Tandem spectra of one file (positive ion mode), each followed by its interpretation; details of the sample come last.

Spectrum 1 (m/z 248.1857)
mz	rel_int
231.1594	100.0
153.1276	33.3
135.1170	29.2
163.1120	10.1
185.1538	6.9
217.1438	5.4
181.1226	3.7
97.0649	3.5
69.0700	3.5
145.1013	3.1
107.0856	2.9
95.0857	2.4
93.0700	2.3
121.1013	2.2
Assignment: Likely formula C12H22O4 ([M+NH4]+, ion C12H26NO4+). Confidence 0.99. It comes off at 17.7 min.
Ranked candidates for C12H22O4 [M+NH4]+: Dodecanedioic acid, O=C(O)CCCCCCCCCCC(=O)O (0.30); 11-methoxy-11-oxoundecanoic acid, COC(=O)CCCCCCCCCC(=O)O (0.28); something else (0.42)
Peak formulas, by exact mass: 231.1594 C12H23O4+ loss of NH3; 217.1438 C11H21O4+ loss of CH5N; 185.1538 C11H21O2+ loss of CH5NO2; 163.1120 C11H15O+ loss of CH11NO3; 153.1276 C10H17O+ loss of C2H9NO3; 135.1170 C10H15+

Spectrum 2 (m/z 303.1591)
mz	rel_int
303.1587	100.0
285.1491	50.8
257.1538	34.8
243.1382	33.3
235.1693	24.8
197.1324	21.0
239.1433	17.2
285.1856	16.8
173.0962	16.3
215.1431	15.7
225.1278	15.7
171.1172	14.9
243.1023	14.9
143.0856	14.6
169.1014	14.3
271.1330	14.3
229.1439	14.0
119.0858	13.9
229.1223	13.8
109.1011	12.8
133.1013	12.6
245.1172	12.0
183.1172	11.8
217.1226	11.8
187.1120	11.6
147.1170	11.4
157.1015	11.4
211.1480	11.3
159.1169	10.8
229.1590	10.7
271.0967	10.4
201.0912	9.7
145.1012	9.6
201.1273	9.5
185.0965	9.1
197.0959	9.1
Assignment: Ion formula C18H23O4+; adduct and structure open. Confidence 0.98. It comes off at 17.7 min.
Peak formulas, by exact mass: 303.1587 C18H23O4+ precursor; 285.1491 C18H21O3+ loss of H2O; 271.1330 C17H19O3+ loss of CH4O; 257.1538 C17H21O2+ loss of CH2O2; 245.1172 C15H17O3+ loss of C3H6O; 243.1382 C16H19O2+ loss of C2H4O2; 243.1023 C15H15O3+ loss of C3H8O; 239.1433 C17H19O+ loss of CH2O2 + H2O; 229.1590 C16H21O+ loss of C2H2O3; 229.1223 C15H17O2+ loss of C3H6O2; 225.1278 C16H17O+ loss of C2H6O3; 217.1226 C14H17O2+ loss of C4H6O2; 215.1431 C15H19O+ loss of C3H4O3; 211.1480 C16H19+ loss of C2H4O4; 201.1273 C14H17O+; 201.0912 C13H13O2+; 197.1324 C15H17+; 197.0959 C14H13O+; 187.1120 C13H15O+; 185.0965 C13H13O+; 183.1172 C14H15+; 173.0962 C12H13O+; 171.1172 C13H15+; 169.1014 C13H13+; 159.1169 C12H15+; 157.1015 C12H13+; 147.1170 C11H15+; 145.1012 C11H13+; 143.0856 C11H11+; 133.1013 C10H13+; 119.0858 C9H11+; 109.1011 C8H13+

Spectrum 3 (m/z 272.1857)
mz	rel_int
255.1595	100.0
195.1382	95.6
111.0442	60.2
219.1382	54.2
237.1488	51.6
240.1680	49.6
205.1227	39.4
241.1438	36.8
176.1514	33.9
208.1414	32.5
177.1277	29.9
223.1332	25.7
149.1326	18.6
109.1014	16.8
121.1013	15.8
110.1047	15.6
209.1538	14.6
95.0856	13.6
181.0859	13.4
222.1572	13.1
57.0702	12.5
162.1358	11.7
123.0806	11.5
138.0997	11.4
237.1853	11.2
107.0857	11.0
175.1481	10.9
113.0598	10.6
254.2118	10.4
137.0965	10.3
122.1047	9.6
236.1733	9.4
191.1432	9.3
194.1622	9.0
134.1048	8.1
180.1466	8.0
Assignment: Likely formula C14H22O4 ([M+NH4]+, ion C14H26NO4+). Confidence 0.99. It comes off at 17.7 min.
Peak formulas, by exact mass: 255.1595 C14H23O4+ loss of NH3; 241.1438 C13H21O4+ loss of CH5N; 237.1488 C14H21O3+ loss of H2O + NH3; 223.1332 C13H19O3+ loss of CH7NO; 219.1382 C14H19O2+ loss of 2 H2O + NH3; 209.1538 C13H21O2+ loss of CH5NO2; 205.1227 C13H17O2+ loss of CH9NO2; 195.1382 C12H19O2+ loss of C2H7NO2; 191.1432 C13H19O+ loss of CH7NO3; 177.1277 C12H17O+ loss of C2H9NO3; 175.1481 C13H19+ loss of CH7NO4; 149.1326 C11H17+; 137.0965 C9H13O+; 123.0806 C8H11O+; 121.1013 C9H13+; 113.0598 C6H9O2+; 111.0442 C6H7O2+; 109.1014 C8H13+; 107.0857 C8H11+; 95.0856 C7H11+; 57.0702 C4H9+

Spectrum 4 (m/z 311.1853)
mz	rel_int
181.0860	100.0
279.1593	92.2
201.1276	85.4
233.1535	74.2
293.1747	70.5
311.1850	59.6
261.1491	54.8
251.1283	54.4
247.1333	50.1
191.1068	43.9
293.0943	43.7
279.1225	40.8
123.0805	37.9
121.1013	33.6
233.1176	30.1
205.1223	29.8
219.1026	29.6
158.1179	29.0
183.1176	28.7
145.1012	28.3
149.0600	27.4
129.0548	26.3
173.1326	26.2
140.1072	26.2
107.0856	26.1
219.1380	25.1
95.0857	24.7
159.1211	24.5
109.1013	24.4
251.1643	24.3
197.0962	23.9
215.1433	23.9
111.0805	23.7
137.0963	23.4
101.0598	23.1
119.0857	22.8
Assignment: Ion formula C17H27O5+; adduct and structure open. Confidence 1.00. It comes off at 17.8 min.
Peak formulas, by exact mass: 311.1850 C17H27O5+ precursor; 293.1747 C17H25O4+ loss of H2O; 279.1593 C16H23O4+ loss of CH4O; 261.1491 C16H21O3+ loss of CH6O2; 251.1643 C15H23O3+ loss of C2H4O2; 251.1283 C14H19O4+ loss of C3H8O; 247.1333 C15H19O3+ loss of C2H8O2; 233.1535 C15H21O2+ loss of C2H6O3; 233.1176 C14H17O3+ loss of C3H10O2; 219.1380 C14H19O2+ loss of C3H8O3; 215.1433 C15H19O+ loss of C2H8O4; 205.1223 C13H17O2+; 201.1276 C14H17O+; 197.0962 C14H13O+; 191.1068 C12H15O2+; 183.1176 C14H15+; 181.0860 C10H13O3+; 173.1326 C13H17+; 149.0600 C9H9O2+; 145.1012 C11H13+; 137.0963 C9H13O+; 129.0548 C6H9O3+; 123.0805 C8H11O+; 121.1013 C9H13+; 119.0857 C9H11+; 111.0805 C7H11O+; 109.1013 C8H13+; 107.0856 C8H11+; 101.0598 C5H9O2+; 95.0857 C7H11+

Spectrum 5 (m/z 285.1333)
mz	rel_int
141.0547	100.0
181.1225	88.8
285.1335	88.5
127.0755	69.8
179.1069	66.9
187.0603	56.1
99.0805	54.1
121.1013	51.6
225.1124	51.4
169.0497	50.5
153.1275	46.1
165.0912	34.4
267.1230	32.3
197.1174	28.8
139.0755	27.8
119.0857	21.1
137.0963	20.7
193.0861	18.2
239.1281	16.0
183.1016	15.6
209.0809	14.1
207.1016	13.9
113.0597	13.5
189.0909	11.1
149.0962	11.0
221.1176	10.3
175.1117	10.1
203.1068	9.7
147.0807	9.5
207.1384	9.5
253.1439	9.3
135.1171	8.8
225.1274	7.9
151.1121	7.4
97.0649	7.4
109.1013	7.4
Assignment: Ion formula C14H21O6+; adduct and structure open. Confidence 1.00. It comes off at 17.8 min.
Peak formulas, by exact mass: 285.1335 C14H21O6+ precursor; 267.1230 C14H19O5+ loss of H2O; 239.1281 C13H19O4+ loss of CH2O2; 225.1124 C12H17O4+ loss of C2H4O2; 221.1176 C13H17O3+ loss of CH2O2 + H2O; 209.0809 C11H13O4+ loss of C3H8O2; 207.1384 C13H19O2+ loss of CH2O4; 207.1016 C12H15O3+ loss of C2H6O3; 203.1068 C13H15O2+ loss of CH6O4; 197.1174 C11H17O3+ loss of C3H4O3; 193.0861 C11H13O3+ loss of C3H8O3; 189.0909 C12H13O2+ loss of C2H8O4; 187.0603 C8H11O5+ loss of C6H10O; 183.1016 C10H15O3+; 181.1225 C11H17O2+; 179.1069 C11H15O2+; 175.1117 C12H15O+; 169.0497 C8H9O4+; 165.0912 C10H13O2+; 153.1275 C10H17O+; 151.1121 C10H15O+; 149.0962 C10H13O+; 147.0807 C10H11O+; 141.0547 C7H9O3+; 139.0755 C8H11O2+; 137.0963 C9H13O+; 135.1171 C10H15+; 127.0755 C7H11O2+; 121.1013 C9H13+; 119.0857 C9H11+; 113.0597 C6H9O2+; 109.1013 C8H13+; 99.0805 C6H11O+; 97.0649 C6H9O+

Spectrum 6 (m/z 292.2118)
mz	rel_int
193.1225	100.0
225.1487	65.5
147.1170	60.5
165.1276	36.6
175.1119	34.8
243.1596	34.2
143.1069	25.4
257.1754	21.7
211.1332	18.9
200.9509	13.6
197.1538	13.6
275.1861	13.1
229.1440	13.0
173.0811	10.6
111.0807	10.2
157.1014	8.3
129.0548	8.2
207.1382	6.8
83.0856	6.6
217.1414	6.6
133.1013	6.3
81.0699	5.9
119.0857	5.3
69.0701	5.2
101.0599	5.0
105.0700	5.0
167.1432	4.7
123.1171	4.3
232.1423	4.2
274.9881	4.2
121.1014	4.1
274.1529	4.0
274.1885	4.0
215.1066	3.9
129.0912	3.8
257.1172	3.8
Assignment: Likely formula C14H26O5 ([M+NH4]+, ion C14H30NO5+). Confidence 1.00. It comes off at 17.8 min.
Peak formulas, by exact mass: 275.1861 C14H27O5+ loss of NH3; 257.1754 C14H25O4+ loss of H2O + NH3; 243.1596 C13H23O4+ loss of CH7NO; 229.1440 C12H21O4+ loss of C2H9NO; 225.1487 C13H21O3+ loss of CH9NO2; 211.1332 C12H19O3+ loss of C2H11NO2; 207.1382 C13H19O2+ loss of CH11NO3; 197.1538 C12H21O2+ loss of C2H9NO3; 193.1225 C12H17O2+ loss of C2H13NO3; 175.1119 C12H15O+; 167.1432 C11H19O+; 165.1276 C11H17O+; 157.1014 C12H13+; 147.1170 C11H15+; 143.1069 C8H15O2+; 133.1013 C10H13+; 129.0548 C6H9O3+; 123.1171 C9H15+; 121.1014 C9H13+; 119.0857 C9H11+; 111.0807 C7H11O+; 105.0700 C8H9+; 101.0599 C5H9O2+; 83.0856 C6H11+; 81.0699 C6H9+; 69.0701 C5H9+

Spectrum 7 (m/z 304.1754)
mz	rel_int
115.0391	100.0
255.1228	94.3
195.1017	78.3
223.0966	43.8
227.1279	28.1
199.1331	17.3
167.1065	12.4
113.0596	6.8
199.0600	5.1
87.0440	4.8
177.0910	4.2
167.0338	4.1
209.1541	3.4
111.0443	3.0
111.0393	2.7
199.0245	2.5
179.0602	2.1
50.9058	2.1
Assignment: Ion formula C14H26NO6+; adduct and structure open. Confidence 1.00. It comes off at 17.8 min.
Peak formulas, by exact mass: 255.1228 C13H19O5+ loss of CH7NO; 227.1279 C12H19O4+ loss of C2H7NO2; 223.0966 C12H15O4+ loss of C2H11NO2; 199.1331 C11H19O3+; 195.1017 C11H15O3+; 177.0910 C11H13O2+; 167.1065 C10H15O2+; 167.0338 C8H7O4+; 115.0391 C5H7O3+; 113.0596 C6H9O2+; 87.0440 C4H7O2+

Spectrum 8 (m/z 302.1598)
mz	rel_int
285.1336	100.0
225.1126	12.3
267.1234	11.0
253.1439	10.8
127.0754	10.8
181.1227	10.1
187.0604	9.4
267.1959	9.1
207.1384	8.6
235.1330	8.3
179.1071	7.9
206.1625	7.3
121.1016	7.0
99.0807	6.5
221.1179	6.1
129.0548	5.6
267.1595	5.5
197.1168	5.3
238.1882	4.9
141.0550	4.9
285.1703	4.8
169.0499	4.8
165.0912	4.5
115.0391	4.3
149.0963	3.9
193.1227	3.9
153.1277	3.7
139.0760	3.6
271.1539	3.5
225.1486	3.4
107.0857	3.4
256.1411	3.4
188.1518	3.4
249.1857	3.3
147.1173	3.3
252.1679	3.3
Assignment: Likely formula C14H20O6 ([M+NH4]+, ion C14H24NO6+). Confidence 0.94. It comes off at 17.8 min.
Peak formulas, by exact mass: 285.1336 C14H21O6+ loss of NH3; 267.1234 C14H19O5+ loss of H2O + NH3; 225.1126 C12H17O4+ loss of C2H7NO2; 221.1179 C13H17O3+ loss of CH7NO3; 207.1384 C13H19O2+ loss of CH5NO4; 197.1168 C11H17O3+; 187.0604 C8H11O5+; 181.1227 C11H17O2+; 179.1071 C11H15O2+; 169.0499 C8H9O4+; 165.0912 C10H13O2+; 141.0550 C7H9O3+; 129.0548 C6H9O3+; 127.0754 C7H11O2+; 121.1016 C9H13+; 115.0391 C5H7O3+; 99.0807 C6H11O+

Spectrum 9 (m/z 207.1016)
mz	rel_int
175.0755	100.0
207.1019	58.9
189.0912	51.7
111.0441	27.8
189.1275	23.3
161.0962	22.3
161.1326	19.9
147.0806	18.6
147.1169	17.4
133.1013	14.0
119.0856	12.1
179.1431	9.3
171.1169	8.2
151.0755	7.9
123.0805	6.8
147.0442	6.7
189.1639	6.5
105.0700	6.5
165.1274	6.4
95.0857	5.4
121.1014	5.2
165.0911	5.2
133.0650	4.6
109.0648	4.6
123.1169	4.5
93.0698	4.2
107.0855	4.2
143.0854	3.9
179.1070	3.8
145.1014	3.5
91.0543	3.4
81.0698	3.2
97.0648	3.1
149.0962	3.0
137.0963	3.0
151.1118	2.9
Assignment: Ion formula C12H15O3+; adduct and structure open. Confidence 0.99. It comes off at 17.8 min.
Peak formulas, by exact mass: 207.1019 C12H15O3+ precursor; 189.0912 C12H13O2+ loss of H2O; 175.0755 C11H11O2+ loss of CH4O; 165.0911 C10H13O2+ loss of C2H2O; 161.0962 C11H13O+ loss of CH2O2; 151.0755 C9H11O2+ loss of C3H4O; 147.0806 C10H11O+ loss of C2H4O2; 147.0442 C9H7O2+ loss of C3H8O; 133.1013 C10H13+ loss of C2H2O3; 133.0650 C9H9O+ loss of C3H6O2; 123.1169 C9H15+ loss of C3O3; 123.0805 C8H11O+ loss of C4H4O2; 121.1014 C9H13+ loss of C3H2O3; 119.0856 C9H11+ loss of C3H4O3; 111.0441 C6H7O2+ loss of C6H8O; 109.0648 C7H9O+ loss of C5H6O2; 107.0855 C8H11+; 105.0700 C8H9+; 95.0857 C7H11+; 93.0698 C7H9+

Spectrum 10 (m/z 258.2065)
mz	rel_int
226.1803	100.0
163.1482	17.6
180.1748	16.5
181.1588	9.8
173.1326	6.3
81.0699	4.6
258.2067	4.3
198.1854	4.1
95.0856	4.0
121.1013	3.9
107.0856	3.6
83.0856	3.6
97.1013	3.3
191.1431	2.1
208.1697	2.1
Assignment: Ion formula C14H28NO3+; adduct and structure open. Likely class: Fatty Acyls. Confidence 1.00. It comes off at 17.8 min.
Peak formulas, by exact mass: 258.2067 C14H28NO3+ precursor; 226.1803 C13H24NO2+ loss of CH4O; 198.1854 C12H24NO+ loss of C2H4O2; 181.1588 C12H21O+ loss of C2H7NO2; 180.1748 C12H22N+ loss of C2H6O3; 173.1326 C13H17+ loss of CH11NO3; 163.1482 C12H19+ loss of C2H9NO3; 81.0699 C6H9+

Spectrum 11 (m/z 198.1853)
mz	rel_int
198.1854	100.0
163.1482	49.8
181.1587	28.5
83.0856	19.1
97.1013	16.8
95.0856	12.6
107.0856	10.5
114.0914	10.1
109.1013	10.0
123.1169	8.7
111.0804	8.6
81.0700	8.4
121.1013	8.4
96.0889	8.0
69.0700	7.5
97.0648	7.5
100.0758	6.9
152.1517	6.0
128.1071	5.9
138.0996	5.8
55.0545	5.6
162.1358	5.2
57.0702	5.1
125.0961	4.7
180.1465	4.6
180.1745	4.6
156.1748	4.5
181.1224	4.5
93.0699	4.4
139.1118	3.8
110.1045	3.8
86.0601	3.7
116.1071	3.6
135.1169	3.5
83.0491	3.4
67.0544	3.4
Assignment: Ion formula C12H24NO+; adduct and structure open. Confidence 1.00. It comes off at 17.9 min.
Peak formulas, by exact mass: 198.1854 C12H24NO+ precursor; 181.1587 C12H21O+ loss of NH3; 180.1745 C12H22N+ loss of H2O; 163.1482 C12H19+ loss of H2O + NH3; 156.1748 C10H22N+ loss of C2H2O; 139.1118 C9H15O+ loss of C3H9N; 135.1169 C10H15+ loss of C2H9NO; 128.1071 C7H14NO+ loss of C5H10; 125.0961 C8H13O+ loss of C4H11N; 123.1169 C9H15+ loss of C3H9NO; 121.1013 C9H13+ loss of C3H11NO; 116.1071 C6H14NO+ loss of C6H10; 114.0914 C6H12NO+ loss of C6H12; 111.0804 C7H11O+ loss of C5H13N; 109.1013 C8H13+ loss of C4H11NO; 107.0856 C8H11+ loss of C4H13NO; 100.0758 C5H10NO+ loss of C7H14; 97.1013 C7H13+; 97.0648 C6H9O+; 95.0856 C7H11+; 93.0699 C7H9+; 86.0601 C4H8NO+; 83.0856 C6H11+; 83.0491 C5H7O+; 81.0700 C6H9+; 69.0700 C5H9+; 67.0544 C5H7+; 57.0702 C4H9+; 55.0545 C4H7+

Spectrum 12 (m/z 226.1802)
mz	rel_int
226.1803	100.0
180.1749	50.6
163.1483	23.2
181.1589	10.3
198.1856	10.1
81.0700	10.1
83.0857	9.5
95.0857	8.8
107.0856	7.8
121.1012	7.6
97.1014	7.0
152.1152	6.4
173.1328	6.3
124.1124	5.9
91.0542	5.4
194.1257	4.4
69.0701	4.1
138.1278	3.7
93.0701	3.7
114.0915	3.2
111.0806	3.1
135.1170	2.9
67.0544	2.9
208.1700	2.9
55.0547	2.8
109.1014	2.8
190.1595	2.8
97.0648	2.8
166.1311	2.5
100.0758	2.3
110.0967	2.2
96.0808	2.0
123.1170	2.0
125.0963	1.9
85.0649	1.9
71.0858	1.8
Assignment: Ion formula C13H24NO2+; adduct and structure open. Confidence 1.00. It comes off at 17.9 min.
Peak formulas, by exact mass: 226.1803 C13H24NO2+ precursor; 208.1700 C13H22NO+ loss of H2O; 198.1856 C12H24NO+ loss of CO; 190.1595 C13H20N+ loss of 2 H2O; 181.1589 C12H21O+ loss of CH3NO; 180.1749 C12H22N+ loss of CH2O2; 173.1328 C13H17+ loss of 2 H2O + NH3; 163.1483 C12H19+ loss of CH5NO2; 138.1278 C9H16N+ loss of C4H8O2; 135.1170 C10H15+ loss of C3H9NO2; 124.1124 C8H14N+; 121.1012 C9H13+; 114.0915 C6H12NO+; 111.0806 C7H11O+; 110.0967 C7H12N+; 109.1014 C8H13+; 107.0856 C8H11+; 100.0758 C5H10NO+; 97.1014 C7H13+; 97.0648 C6H9O+; 95.0857 C7H11+; 93.0701 C7H9+; 91.0542 C7H7+; 83.0857 C6H11+; 81.0700 C6H9+; 69.0701 C5H9+; 67.0544 C5H7+; 55.0547 C4H7+

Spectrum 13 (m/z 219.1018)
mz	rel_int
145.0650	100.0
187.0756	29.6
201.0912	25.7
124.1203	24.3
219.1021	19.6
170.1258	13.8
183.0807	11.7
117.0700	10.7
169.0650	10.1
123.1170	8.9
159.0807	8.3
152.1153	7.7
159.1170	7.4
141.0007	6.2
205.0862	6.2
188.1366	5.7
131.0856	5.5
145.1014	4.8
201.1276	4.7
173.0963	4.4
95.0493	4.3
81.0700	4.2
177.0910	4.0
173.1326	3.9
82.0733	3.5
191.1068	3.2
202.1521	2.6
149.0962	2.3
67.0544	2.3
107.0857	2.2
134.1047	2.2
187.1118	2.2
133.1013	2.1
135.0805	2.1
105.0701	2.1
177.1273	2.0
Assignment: Ion formula C13H15O3+; adduct and structure open. Confidence 0.99. It comes off at 17.9 min.
Peak formulas, by exact mass: 219.1021 C13H15O3+ precursor; 205.0862 C12H13O3+ loss of CH2; 201.0912 C13H13O2+ loss of H2O; 187.0756 C12H11O2+ loss of CH4O; 183.0807 C13H11O+ loss of 2 H2O; 173.0963 C12H13O+ loss of CH2O2; 169.0650 C12H9O+ loss of CH6O2; 159.0807 C11H11O+ loss of C2H4O2; 145.1014 C11H13+ loss of C2H2O3; 145.0650 C10H9O+ loss of C3H6O2; 131.0856 C10H11+ loss of C3H4O3; 117.0700 C9H9+; 95.0493 C6H7O+; 81.0700 C6H9+

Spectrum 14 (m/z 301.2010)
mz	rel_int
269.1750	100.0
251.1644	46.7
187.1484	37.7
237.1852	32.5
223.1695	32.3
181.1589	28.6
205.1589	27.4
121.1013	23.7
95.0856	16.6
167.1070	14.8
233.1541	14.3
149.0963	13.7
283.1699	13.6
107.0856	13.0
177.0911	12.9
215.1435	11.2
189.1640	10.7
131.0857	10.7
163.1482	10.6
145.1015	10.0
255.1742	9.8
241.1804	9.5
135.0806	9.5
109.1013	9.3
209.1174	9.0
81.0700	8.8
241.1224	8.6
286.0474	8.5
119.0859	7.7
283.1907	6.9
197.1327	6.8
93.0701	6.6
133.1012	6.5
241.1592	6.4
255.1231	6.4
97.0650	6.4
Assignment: Likely formula C16H28O5 ([M+H]+, ion C16H29O5+). Confidence 0.97. It comes off at 18.0 min.
Peak formulas, by exact mass: 283.1907 C16H27O4+ loss of H2O; 269.1750 C15H25O4+ loss of CH4O; 251.1644 C15H23O3+ loss of CH6O2; 241.1804 C14H25O3+ loss of C2H4O2; 237.1852 C15H25O2+ loss of CH2O2 + H2O; 233.1541 C15H21O2+ loss of CH8O3; 223.1695 C14H23O2+ loss of C2H6O3; 215.1435 C15H19O+ loss of CH10O4; 205.1589 C14H21O+ loss of C2H8O4; 197.1327 C15H17+; 189.1640 C14H21+; 187.1484 C14H19+; 181.1589 C12H21O+; 167.1070 C10H15O2+; 163.1482 C12H19+; 149.0963 C10H13O+; 145.1015 C11H13+; 135.0806 C9H11O+; 133.1012 C10H13+; 131.0857 C10H11+; 121.1013 C9H13+; 119.0859 C9H11+; 109.1013 C8H13+; 107.0856 C8H11+; 97.0650 C6H9O+; 95.0856 C7H11+; 93.0701 C7H9+; 81.0700 C6H9+

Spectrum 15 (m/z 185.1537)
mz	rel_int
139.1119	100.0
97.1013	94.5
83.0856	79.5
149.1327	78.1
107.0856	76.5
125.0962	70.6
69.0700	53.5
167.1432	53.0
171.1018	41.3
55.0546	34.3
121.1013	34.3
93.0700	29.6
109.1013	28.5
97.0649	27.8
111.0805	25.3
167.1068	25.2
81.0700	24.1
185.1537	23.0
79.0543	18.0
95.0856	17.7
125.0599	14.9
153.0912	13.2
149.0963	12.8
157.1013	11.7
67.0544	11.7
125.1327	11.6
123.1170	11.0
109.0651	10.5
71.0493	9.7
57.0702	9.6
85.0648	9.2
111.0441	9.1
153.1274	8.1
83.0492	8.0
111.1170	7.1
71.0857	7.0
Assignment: Level 3: related to the [M+H]+ ion of 5-Dodecanolide, CCCCCCCC1CCCC(=O)O1, with -CH2 (-14.0157 Da). Ion C11H21O2+, neutral C11H20O2. Suggests one CH2 fewer (demethylated form or lower homolog). The scaffold is a hypothesis. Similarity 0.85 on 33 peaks. It comes off at 18.1 min.
Peak formulas, by exact mass: 185.1537 C11H21O2+ precursor; 167.1432 C11H19O+ loss of H2O; 153.1274 C10H17O+ loss of CH4O; 149.1327 C11H17+ loss of 2 H2O; 139.1119 C9H15O+ loss of C2H6O; 125.0962 C8H13O+ loss of C3H8O; 123.1170 C9H15+ loss of C2H6O2; 121.1013 C9H13+ loss of C2H8O2; 111.1170 C8H15+ loss of C3H6O2; 111.0805 C7H11O+ loss of C4H10O; 109.1013 C8H13+ loss of C3H8O2; 107.0856 C8H11+ loss of C3H10O2; 97.1013 C7H13+ loss of C4H8O2; 97.0649 C6H9O+ loss of C5H12O; 95.0856 C7H11+ loss of C4H10O2; 93.0700 C7H9+ loss of C4H12O2; 85.0648 C5H9O+; 83.0856 C6H11+; 83.0492 C5H7O+; 81.0700 C6H9+; 79.0543 C6H7+; 71.0857 C5H11+; 71.0493 C4H7O+; 69.0700 C5H9+; 67.0544 C5H7+; 57.0702 C4H9+; 55.0546 C4H7+

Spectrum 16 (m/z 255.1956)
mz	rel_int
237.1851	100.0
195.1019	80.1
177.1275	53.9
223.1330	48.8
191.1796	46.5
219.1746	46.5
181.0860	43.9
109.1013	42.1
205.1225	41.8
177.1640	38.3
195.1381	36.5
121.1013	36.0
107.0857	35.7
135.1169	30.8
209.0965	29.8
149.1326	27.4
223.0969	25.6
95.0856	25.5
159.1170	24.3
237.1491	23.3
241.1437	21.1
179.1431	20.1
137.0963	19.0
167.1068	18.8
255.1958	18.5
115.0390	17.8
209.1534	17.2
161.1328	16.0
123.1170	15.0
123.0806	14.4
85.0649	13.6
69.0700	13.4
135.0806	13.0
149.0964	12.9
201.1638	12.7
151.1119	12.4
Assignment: Likely formula C15H26O3 ([M+H]+, ion C15H27O3+). Confidence 0.95. It comes off at 18.1 min.
Peak formulas, by exact mass: 255.1958 C15H27O3+ precursor; 237.1851 C15H25O2+ loss of H2O; 219.1746 C15H23O+ loss of 2 H2O; 209.1534 C13H21O2+ loss of C2H6O; 201.1638 C15H21+ loss of 3 H2O; 195.1381 C12H19O2+ loss of C3H8O; 191.1796 C14H23+ loss of CH2O2 + H2O; 179.1431 C12H19O+ loss of C3H8O2; 177.1640 C13H21+ loss of C2H6O3; 177.1275 C12H17O+ loss of C3H10O2; 167.1068 C10H15O2+ loss of C5H12O; 161.1328 C12H17+ loss of C3H10O3; 159.1170 C12H15+ loss of C3H12O3; 151.1119 C10H15O+; 149.1326 C11H17+; 137.0963 C9H13O+; 135.1169 C10H15+; 135.0806 C9H11O+; 123.1170 C9H15+; 123.0806 C8H11O+; 121.1013 C9H13+; 115.0390 C5H7O3+; 109.1013 C8H13+; 107.0857 C8H11+; 95.0856 C7H11+; 85.0649 C5H9O+; 69.0700 C5H9+

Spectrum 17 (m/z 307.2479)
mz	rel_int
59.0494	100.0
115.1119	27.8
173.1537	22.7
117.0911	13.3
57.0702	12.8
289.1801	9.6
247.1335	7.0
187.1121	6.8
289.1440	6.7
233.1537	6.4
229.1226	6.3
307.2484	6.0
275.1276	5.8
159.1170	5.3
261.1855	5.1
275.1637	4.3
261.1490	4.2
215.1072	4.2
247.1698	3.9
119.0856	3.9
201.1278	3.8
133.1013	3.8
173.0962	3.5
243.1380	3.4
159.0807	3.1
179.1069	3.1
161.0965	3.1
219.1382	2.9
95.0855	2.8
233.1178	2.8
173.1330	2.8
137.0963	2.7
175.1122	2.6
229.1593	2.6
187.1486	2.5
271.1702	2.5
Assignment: Likely formula C16H34O5 ([M+H]+, ion C16H35O5+). Confidence 0.98. It comes off at 18.1 min.
Ranked candidates for C16H34O5 [M+H]+: 3-[3-[3-(3-butoxypropoxy)propoxy]propoxy]propan-1-ol, CCCCOCCCOCCCOCCCOCCCO (0.23); CCCCOCC(C)OCC(C)OCC(C)OCC(C)O (0.13); something else (0.64)
Peak formulas, by exact mass: 307.2484 C16H35O5+ precursor; 173.1537 C10H21O2+; 159.1170 C12H15+; 117.0911 C6H13O2+; 115.1119 C7H15O+; 59.0494 C3H7O+; 57.0702 C4H9+

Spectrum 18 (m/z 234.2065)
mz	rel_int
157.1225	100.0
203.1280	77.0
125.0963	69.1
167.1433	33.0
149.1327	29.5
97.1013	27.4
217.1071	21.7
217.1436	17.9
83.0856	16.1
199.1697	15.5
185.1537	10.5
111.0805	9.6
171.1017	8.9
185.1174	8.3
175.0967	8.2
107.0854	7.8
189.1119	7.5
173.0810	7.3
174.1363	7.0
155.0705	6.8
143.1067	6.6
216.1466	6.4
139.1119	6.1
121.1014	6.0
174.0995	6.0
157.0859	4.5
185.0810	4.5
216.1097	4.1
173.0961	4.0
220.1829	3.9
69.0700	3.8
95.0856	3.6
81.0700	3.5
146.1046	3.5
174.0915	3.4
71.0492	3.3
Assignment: Likely formula C12H24O3 ([M+NH4]+, ion C12H28NO3+). Confidence 0.96. It comes off at 18.2 min.
Peak formulas, by exact mass: 199.1697 C12H23O2+ loss of H2O + NH3; 185.1537 C11H21O2+ loss of CH7NO; 167.1433 C11H19O+ loss of CH9NO2; 157.1225 C9H17O2+ loss of C3H11NO; 149.1327 C11H17+ loss of CH11NO3; 139.1119 C9H15O+ loss of C3H13NO2; 125.0963 C8H13O+; 121.1014 C9H13+; 111.0805 C7H11O+; 107.0854 C8H11+; 97.1013 C7H13+; 83.0856 C6H11+

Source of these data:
Listed for the study as a whole: Synechococcus, environmental samples
Acquired on: Q Exactive HF
Preparation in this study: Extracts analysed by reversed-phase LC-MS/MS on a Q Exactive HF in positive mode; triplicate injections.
This injection: method: positive mode LC-MS/MS, Q Exactive HF; material: marine dissolved organic matter
Dataset: DOM Interlab-LCMS 2021 - Lab24
MassIVE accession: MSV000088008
